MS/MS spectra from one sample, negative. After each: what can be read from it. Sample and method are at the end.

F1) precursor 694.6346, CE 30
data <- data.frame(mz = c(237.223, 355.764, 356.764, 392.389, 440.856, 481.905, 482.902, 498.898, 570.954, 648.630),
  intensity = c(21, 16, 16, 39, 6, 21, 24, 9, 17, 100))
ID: Ion formula C43H84NO5-; adduct and structure open. Likely class: Sphingolipids. It comes off at 1358 s.
Peak formulas, by exact mass: 237.223: C16H29O-; 392.389: C26H50NO-; 648.630: C42H82NO3- loss of CH2O2

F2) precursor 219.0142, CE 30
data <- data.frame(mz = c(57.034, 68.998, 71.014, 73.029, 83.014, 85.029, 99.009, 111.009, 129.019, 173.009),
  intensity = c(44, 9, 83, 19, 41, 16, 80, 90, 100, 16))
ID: Ion formula C7H7O8-; adduct and structure open. It comes off at 1362 s.
Peak formulas, by exact mass: 57.034: C3H5O- loss of C4H2O7; 68.998: C3HO2- loss of C4H6O6; 71.014: C3H3O2- loss of C4H4O6; 73.029: C3H5O2- loss of C4H2O6; 83.014: C4H3O2- loss of C3H4O6; 85.029: C4H5O2- loss of C3H2O6; 99.009: C4H3O3- loss of C3H4O5; 111.009: C5H3O3- loss of C2H4O5; 129.019: C5H5O4- loss of C2H2O4; 173.009: C6H5O6- loss of CH2O2

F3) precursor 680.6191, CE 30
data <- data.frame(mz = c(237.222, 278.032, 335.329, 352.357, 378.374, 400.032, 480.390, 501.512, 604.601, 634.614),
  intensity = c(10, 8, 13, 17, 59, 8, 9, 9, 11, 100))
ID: Ion formula C42H82NO5-; adduct and structure open. It comes off at 1363 s.
Peak formulas, by exact mass: 237.222: C16H29O-; 352.357: C23H46NO-; 378.374: C25H48NO-; 634.614: C41H80NO3- loss of CH2O2

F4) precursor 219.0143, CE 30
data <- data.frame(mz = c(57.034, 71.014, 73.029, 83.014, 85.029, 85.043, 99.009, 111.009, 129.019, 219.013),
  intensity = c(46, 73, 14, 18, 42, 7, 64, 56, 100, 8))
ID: Ion formula C7H7O8-; adduct and structure open. It comes off at 1373 s.
Peak formulas, by exact mass: 57.034: C3H5O- loss of C4H2O7; 71.014: C3H3O2- loss of C4H4O6; 73.029: C3H5O2- loss of C4H2O6; 83.014: C4H3O2- loss of C3H4O6; 85.029: C4H5O2- loss of C3H2O6; 99.009: C4H3O3- loss of C3H4O5; 111.009: C5H3O3- loss of C2H4O5; 129.019: C5H5O4- loss of C2H2O4; 219.013: C7H7O8- precursor

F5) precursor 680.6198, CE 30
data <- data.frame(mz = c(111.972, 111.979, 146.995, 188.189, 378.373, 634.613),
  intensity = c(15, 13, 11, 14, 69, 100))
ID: Ion formula C42H82NO5-; adduct and structure open. Likely class: Sphingolipids. It comes off at 1375 s.
Peak formulas, by exact mass: 111.979: C4O4-•; 378.373: C25H48NO-; 634.613: C41H80NO3- loss of CH2O2

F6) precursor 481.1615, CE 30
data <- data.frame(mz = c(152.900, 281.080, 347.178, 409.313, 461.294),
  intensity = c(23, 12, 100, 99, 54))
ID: No annotation. It comes off at 1381 s.

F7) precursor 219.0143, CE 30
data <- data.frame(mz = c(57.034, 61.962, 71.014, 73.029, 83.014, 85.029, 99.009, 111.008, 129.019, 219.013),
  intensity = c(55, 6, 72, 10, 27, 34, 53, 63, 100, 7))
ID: Ion formula C7H7O8-; adduct and structure open. It comes off at 1383 s.
Peak formulas, by exact mass: 57.034: C3H5O- loss of C4H2O7; 71.014: C3H3O2- loss of C4H4O6; 73.029: C3H5O2- loss of C4H2O6; 83.014: C4H3O2- loss of C3H4O6; 85.029: C4H5O2- loss of C3H2O6; 99.009: C4H3O3- loss of C3H4O5; 111.008: C5H3O3- loss of C2H4O5; 129.019: C5H5O4- loss of C2H2O4; 219.013: C7H7O8- precursor

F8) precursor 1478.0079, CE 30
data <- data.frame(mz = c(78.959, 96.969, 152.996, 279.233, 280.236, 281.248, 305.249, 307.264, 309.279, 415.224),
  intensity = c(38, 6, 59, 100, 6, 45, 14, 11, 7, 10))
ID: Not annotated. It comes off at 1391 s.

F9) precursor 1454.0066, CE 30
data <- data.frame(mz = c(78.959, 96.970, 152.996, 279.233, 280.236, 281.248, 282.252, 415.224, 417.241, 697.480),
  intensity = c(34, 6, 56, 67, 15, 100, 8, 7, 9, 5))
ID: Unassigned. It comes off at 1394 s.

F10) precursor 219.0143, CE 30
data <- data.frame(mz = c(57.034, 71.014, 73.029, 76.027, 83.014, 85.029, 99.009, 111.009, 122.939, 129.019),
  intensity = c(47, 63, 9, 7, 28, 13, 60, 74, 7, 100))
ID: Ion formula C7H7O8-; adduct and structure open. It comes off at 1396 s.
Peak formulas, by exact mass: 57.034: C3H5O- loss of C4H2O7; 71.014: C3H3O2- loss of C4H4O6; 73.029: C3H5O2- loss of C4H2O6; 83.014: C4H3O2- loss of C3H4O6; 85.029: C4H5O2- loss of C3H2O6; 99.009: C4H3O3- loss of C3H4O5; 111.009: C5H3O3- loss of C2H4O5; 129.019: C5H5O4- loss of C2H2O4

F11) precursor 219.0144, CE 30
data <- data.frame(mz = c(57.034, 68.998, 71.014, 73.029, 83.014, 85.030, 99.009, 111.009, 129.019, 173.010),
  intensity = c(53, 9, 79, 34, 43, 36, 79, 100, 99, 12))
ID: Ion formula C7H7O8-; adduct and structure open. It comes off at 1406 s.
Peak formulas, by exact mass: 57.034: C3H5O- loss of C4H2O7; 68.998: C3HO2- loss of C4H6O6; 71.014: C3H3O2- loss of C4H4O6; 73.029: C3H5O2- loss of C4H2O6; 83.014: C4H3O2- loss of C3H4O6; 85.030: C4H5O2- loss of C3H2O6; 99.009: C4H3O3- loss of C3H4O5; 111.009: C5H3O3- loss of C2H4O5; 129.019: C5H5O4- loss of C2H2O4

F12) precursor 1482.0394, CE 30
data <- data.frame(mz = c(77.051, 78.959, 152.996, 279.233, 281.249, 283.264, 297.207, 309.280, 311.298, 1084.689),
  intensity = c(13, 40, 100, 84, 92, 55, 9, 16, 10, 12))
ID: No confident match or formula. It comes off at 1412 s.

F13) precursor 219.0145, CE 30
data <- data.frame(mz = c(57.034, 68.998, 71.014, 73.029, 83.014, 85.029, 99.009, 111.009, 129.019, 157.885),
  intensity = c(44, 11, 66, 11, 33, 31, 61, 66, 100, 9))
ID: Ion formula C7H7O8-; adduct and structure open. It comes off at 1417 s.
Peak formulas, by exact mass: 57.034: C3H5O- loss of C4H2O7; 68.998: C3HO2- loss of C4H6O6; 71.014: C3H3O2- loss of C4H4O6; 73.029: C3H5O2- loss of C4H2O6; 83.014: C4H3O2- loss of C3H4O6; 85.029: C4H5O2- loss of C3H2O6; 99.009: C4H3O3- loss of C3H4O5; 111.009: C5H3O3- loss of C2H4O5; 129.019: C5H5O4- loss of C2H2O4

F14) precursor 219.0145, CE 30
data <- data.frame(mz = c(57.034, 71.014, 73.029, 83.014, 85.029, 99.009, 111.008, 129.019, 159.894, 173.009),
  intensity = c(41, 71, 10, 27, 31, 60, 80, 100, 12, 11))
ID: Ion formula C7H7O8-; adduct and structure open. It comes off at 1427 s.
Peak formulas, by exact mass: 57.034: C3H5O- loss of C4H2O7; 71.014: C3H3O2- loss of C4H4O6; 73.029: C3H5O2- loss of C4H2O6; 83.014: C4H3O2- loss of C3H4O6; 85.029: C4H5O2- loss of C3H2O6; 99.009: C4H3O3- loss of C3H4O5; 111.008: C5H3O3- loss of C2H4O5; 129.019: C5H5O4- loss of C2H2O4; 173.009: C6H5O6- loss of CH2O2

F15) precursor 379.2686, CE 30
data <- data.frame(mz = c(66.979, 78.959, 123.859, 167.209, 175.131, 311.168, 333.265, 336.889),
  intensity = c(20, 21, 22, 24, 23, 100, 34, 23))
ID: Unknown. It comes off at 1437 s.

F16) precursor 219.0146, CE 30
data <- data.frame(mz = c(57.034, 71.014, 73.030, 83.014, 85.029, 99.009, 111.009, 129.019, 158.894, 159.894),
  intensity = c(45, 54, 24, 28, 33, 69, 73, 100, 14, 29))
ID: Ion formula C7H7O8-; adduct and structure open. It comes off at 1438 s.
Peak formulas, by exact mass: 57.034: C3H5O- loss of C4H2O7; 71.014: C3H3O2- loss of C4H4O6; 73.030: C3H5O2- loss of C4H2O6; 83.014: C4H3O2- loss of C3H4O6; 85.029: C4H5O2- loss of C3H2O6; 99.009: C4H3O3- loss of C3H4O5; 111.009: C5H3O3- loss of C2H4O5; 129.019: C5H5O4- loss of C2H2O4

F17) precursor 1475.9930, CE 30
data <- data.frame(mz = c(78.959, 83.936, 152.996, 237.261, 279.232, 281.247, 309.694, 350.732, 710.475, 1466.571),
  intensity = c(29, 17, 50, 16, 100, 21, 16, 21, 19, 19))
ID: No annotation. It comes off at 1447 s.

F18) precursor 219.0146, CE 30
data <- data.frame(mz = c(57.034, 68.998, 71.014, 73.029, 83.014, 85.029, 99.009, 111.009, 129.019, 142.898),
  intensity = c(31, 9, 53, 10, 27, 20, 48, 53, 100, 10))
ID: Ion formula C7H7O8-; adduct and structure open. It comes off at 1448 s.
Peak formulas, by exact mass: 57.034: C3H5O- loss of C4H2O7; 68.998: C3HO2- loss of C4H6O6; 71.014: C3H3O2- loss of C4H4O6; 73.029: C3H5O2- loss of C4H2O6; 83.014: C4H3O2- loss of C3H4O6; 85.029: C4H5O2- loss of C3H2O6; 99.009: C4H3O3- loss of C3H4O5; 111.009: C5H3O3- loss of C2H4O5; 129.019: C5H5O4- loss of C2H2O4

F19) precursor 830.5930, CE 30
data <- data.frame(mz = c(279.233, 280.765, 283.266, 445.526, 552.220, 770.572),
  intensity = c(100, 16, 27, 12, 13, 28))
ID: [M+HCOO]- of PC 18:0_18:2, C44H84NO8P (rule-based lipid annotation). Double-bond positions are not determined. It comes off at 1458 s.
Peak formulas, by exact mass: 279.233: C18H31O2-; 770.572: C43H81NO8P- loss of C2H4O2

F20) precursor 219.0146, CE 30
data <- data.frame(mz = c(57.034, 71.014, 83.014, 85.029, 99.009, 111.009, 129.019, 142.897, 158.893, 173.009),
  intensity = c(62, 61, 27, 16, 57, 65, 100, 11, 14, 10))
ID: Ion formula C7H7O8-; adduct and structure open. It comes off at 1459 s.
Peak formulas, by exact mass: 57.034: C3H5O- loss of C4H2O7; 71.014: C3H3O2- loss of C4H4O6; 83.014: C4H3O2- loss of C3H4O6; 85.029: C4H5O2- loss of C3H2O6; 99.009: C4H3O3- loss of C3H4O5; 111.009: C5H3O3- loss of C2H4O5; 129.019: C5H5O4- loss of C2H2O4; 173.009: C6H5O6- loss of CH2O2

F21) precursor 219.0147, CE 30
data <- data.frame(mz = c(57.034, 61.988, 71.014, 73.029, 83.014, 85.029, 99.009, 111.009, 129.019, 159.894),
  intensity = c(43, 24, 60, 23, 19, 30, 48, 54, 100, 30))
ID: Ion formula C7H7O8-; adduct and structure open. It comes off at 1469 s.
Peak formulas, by exact mass: 57.034: C3H5O- loss of C4H2O7; 71.014: C3H3O2- loss of C4H4O6; 73.029: C3H5O2- loss of C4H2O6; 83.014: C4H3O2- loss of C3H4O6; 85.029: C4H5O2- loss of C3H2O6; 99.009: C4H3O3- loss of C3H4O5; 111.009: C5H3O3- loss of C2H4O5; 129.019: C5H5O4- loss of C2H2O4

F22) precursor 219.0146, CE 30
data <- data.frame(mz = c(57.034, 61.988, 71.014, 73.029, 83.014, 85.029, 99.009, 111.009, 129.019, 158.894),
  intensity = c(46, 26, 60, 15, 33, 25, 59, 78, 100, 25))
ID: Ion formula C7H7O8-; adduct and structure open. It comes off at 1480 s.
Peak formulas, by exact mass: 57.034: C3H5O- loss of C4H2O7; 71.014: C3H3O2- loss of C4H4O6; 73.029: C3H5O2- loss of C4H2O6; 83.014: C4H3O2- loss of C3H4O6; 85.029: C4H5O2- loss of C3H2O6; 99.009: C4H3O3- loss of C3H4O5; 111.009: C5H3O3- loss of C2H4O5; 129.019: C5H5O4- loss of C2H2O4

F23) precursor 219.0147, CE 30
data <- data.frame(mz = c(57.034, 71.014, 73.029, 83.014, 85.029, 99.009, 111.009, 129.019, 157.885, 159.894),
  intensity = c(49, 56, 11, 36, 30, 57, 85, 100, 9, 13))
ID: Ion formula C7H7O8-; adduct and structure open. It comes off at 1490 s.
Peak formulas, by exact mass: 57.034: C3H5O- loss of C4H2O7; 71.014: C3H3O2- loss of C4H4O6; 73.029: C3H5O2- loss of C4H2O6; 83.014: C4H3O2- loss of C3H4O6; 85.029: C4H5O2- loss of C3H2O6; 99.009: C4H3O3- loss of C3H4O5; 111.009: C5H3O3- loss of C2H4O5; 129.019: C5H5O4- loss of C2H2O4

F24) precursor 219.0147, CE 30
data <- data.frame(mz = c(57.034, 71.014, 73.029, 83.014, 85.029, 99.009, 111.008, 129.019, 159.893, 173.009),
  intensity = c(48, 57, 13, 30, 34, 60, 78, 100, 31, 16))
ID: Ion formula C7H7O8-; adduct and structure open. It comes off at 1501 s.
Peak formulas, by exact mass: 57.034: C3H5O- loss of C4H2O7; 71.014: C3H3O2- loss of C4H4O6; 73.029: C3H5O2- loss of C4H2O6; 83.014: C4H3O2- loss of C3H4O6; 85.029: C4H5O2- loss of C3H2O6; 99.009: C4H3O3- loss of C3H4O5; 111.008: C5H3O3- loss of C2H4O5; 129.019: C5H5O4- loss of C2H2O4; 173.009: C6H5O6- loss of CH2O2

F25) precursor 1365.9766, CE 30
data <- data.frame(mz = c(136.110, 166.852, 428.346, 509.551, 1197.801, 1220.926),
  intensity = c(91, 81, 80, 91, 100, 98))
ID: Not annotated. It comes off at 1511 s.

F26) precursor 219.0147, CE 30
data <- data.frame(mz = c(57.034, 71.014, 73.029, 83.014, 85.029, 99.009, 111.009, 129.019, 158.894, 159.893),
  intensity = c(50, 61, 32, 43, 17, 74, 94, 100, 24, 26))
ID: Ion formula C7H7O8-; adduct and structure open. It comes off at 1511 s.
Peak formulas, by exact mass: 57.034: C3H5O- loss of C4H2O7; 71.014: C3H3O2- loss of C4H4O6; 73.029: C3H5O2- loss of C4H2O6; 83.014: C4H3O2- loss of C3H4O6; 85.029: C4H5O2- loss of C3H2O6; 99.009: C4H3O3- loss of C3H4O5; 111.009: C5H3O3- loss of C2H4O5; 129.019: C5H5O4- loss of C2H2O4

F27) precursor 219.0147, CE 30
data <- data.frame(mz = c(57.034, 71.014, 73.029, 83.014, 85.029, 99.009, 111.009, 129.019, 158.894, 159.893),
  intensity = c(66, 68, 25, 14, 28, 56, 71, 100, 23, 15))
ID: Ion formula C7H7O8-; adduct and structure open. It comes off at 1521 s.
Peak formulas, by exact mass: 57.034: C3H5O- loss of C4H2O7; 71.014: C3H3O2- loss of C4H4O6; 73.029: C3H5O2- loss of C4H2O6; 83.014: C4H3O2- loss of C3H4O6; 85.029: C4H5O2- loss of C3H2O6; 99.009: C4H3O3- loss of C3H4O5; 111.009: C5H3O3- loss of C2H4O5; 129.019: C5H5O4- loss of C2H2O4

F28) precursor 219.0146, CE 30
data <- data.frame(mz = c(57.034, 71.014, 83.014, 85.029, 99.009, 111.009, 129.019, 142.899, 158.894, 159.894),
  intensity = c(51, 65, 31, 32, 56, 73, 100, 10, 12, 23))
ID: Ion formula C7H7O8-; adduct and structure open. It comes off at 1532 s.
Peak formulas, by exact mass: 57.034: C3H5O- loss of C4H2O7; 71.014: C3H3O2- loss of C4H4O6; 83.014: C4H3O2- loss of C3H4O6; 85.029: C4H5O2- loss of C3H2O6; 99.009: C4H3O3- loss of C3H4O5; 111.009: C5H3O3- loss of C2H4O5; 129.019: C5H5O4- loss of C2H2O4

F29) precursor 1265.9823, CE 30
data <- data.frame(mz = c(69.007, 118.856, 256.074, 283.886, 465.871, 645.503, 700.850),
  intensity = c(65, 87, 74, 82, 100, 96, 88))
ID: No confident match or formula. It comes off at 1542 s.

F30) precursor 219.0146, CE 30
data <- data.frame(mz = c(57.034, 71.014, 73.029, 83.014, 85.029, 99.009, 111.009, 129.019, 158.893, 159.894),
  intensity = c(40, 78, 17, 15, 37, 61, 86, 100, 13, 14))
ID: Ion formula C7H7O8-; adduct and structure open. It comes off at 1542 s.
Peak formulas, by exact mass: 57.034: C3H5O- loss of C4H2O7; 71.014: C3H3O2- loss of C4H4O6; 73.029: C3H5O2- loss of C4H2O6; 83.014: C4H3O2- loss of C3H4O6; 85.029: C4H5O2- loss of C3H2O6; 99.009: C4H3O3- loss of C3H4O5; 111.009: C5H3O3- loss of C2H4O5; 129.019: C5H5O4- loss of C2H2O4

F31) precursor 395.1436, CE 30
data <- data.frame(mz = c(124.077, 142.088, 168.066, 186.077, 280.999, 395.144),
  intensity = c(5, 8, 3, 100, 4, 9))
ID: Unknown. It comes off at 1544 s.

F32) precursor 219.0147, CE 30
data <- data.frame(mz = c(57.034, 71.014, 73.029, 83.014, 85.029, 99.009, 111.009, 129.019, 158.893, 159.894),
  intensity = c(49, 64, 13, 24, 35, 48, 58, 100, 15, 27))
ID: Ion formula C7H7O8-; adduct and structure open. It comes off at 1553 s.
Peak formulas, by exact mass: 57.034: C3H5O- loss of C4H2O7; 71.014: C3H3O2- loss of C4H4O6; 73.029: C3H5O2- loss of C4H2O6; 83.014: C4H3O2- loss of C3H4O6; 85.029: C4H5O2- loss of C3H2O6; 99.009: C4H3O3- loss of C3H4O5; 111.009: C5H3O3- loss of C2H4O5; 129.019: C5H5O4- loss of C2H2O4

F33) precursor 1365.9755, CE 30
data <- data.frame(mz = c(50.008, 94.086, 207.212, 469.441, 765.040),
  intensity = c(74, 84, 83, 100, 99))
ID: No confident match or formula. It comes off at 1563 s.

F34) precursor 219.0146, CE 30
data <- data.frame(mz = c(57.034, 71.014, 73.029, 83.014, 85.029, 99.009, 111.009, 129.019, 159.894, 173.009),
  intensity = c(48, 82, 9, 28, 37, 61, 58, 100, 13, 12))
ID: Ion formula C7H7O8-; adduct and structure open. It comes off at 1563 s.
Peak formulas, by exact mass: 57.034: C3H5O- loss of C4H2O7; 71.014: C3H3O2- loss of C4H4O6; 73.029: C3H5O2- loss of C4H2O6; 83.014: C4H3O2- loss of C3H4O6; 85.029: C4H5O2- loss of C3H2O6; 99.009: C4H3O3- loss of C3H4O5; 111.009: C5H3O3- loss of C2H4O5; 129.019: C5H5O4- loss of C2H2O4; 173.009: C6H5O6- loss of CH2O2

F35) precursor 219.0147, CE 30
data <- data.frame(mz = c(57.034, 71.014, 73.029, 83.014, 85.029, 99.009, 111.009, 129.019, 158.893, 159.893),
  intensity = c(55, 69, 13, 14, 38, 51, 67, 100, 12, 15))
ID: Ion formula C7H7O8-; adduct and structure open. It comes off at 1574 s.
Peak formulas, by exact mass: 57.034: C3H5O- loss of C4H2O7; 71.014: C3H3O2- loss of C4H4O6; 73.029: C3H5O2- loss of C4H2O6; 83.014: C4H3O2- loss of C3H4O6; 85.029: C4H5O2- loss of C3H2O6; 99.009: C4H3O3- loss of C3H4O5; 111.009: C5H3O3- loss of C2H4O5; 129.019: C5H5O4- loss of C2H2O4

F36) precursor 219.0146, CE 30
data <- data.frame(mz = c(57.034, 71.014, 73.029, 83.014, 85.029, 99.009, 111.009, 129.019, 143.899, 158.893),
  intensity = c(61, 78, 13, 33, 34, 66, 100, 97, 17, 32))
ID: Ion formula C7H7O8-; adduct and structure open. It comes off at 1584 s.
Peak formulas, by exact mass: 57.034: C3H5O- loss of C4H2O7; 71.014: C3H3O2- loss of C4H4O6; 73.029: C3H5O2- loss of C4H2O6; 83.014: C4H3O2- loss of C3H4O6; 85.029: C4H5O2- loss of C3H2O6; 99.009: C4H3O3- loss of C3H4O5; 111.009: C5H3O3- loss of C2H4O5; 129.019: C5H5O4- loss of C2H2O4

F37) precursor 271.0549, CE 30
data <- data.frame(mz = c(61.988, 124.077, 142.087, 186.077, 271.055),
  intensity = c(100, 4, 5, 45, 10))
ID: No confident match or formula. It comes off at 1586 s.

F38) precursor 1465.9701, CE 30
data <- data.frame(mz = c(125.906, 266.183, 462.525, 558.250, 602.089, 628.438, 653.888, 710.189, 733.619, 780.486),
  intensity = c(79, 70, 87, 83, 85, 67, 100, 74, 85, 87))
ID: Not annotated. It comes off at 1590 s.

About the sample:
Acquired on: Thermo Q Exactive Orbitrap
Run type: pooled QC
Method: negative mode
This injection: genotype: CHCHD10 S55L Het; chromatography: Reversed phase; Imtakt Cadenza CD-C18 (150 x 2.1mm, 3um); sample source: Heart; treatment: Control Diet
Data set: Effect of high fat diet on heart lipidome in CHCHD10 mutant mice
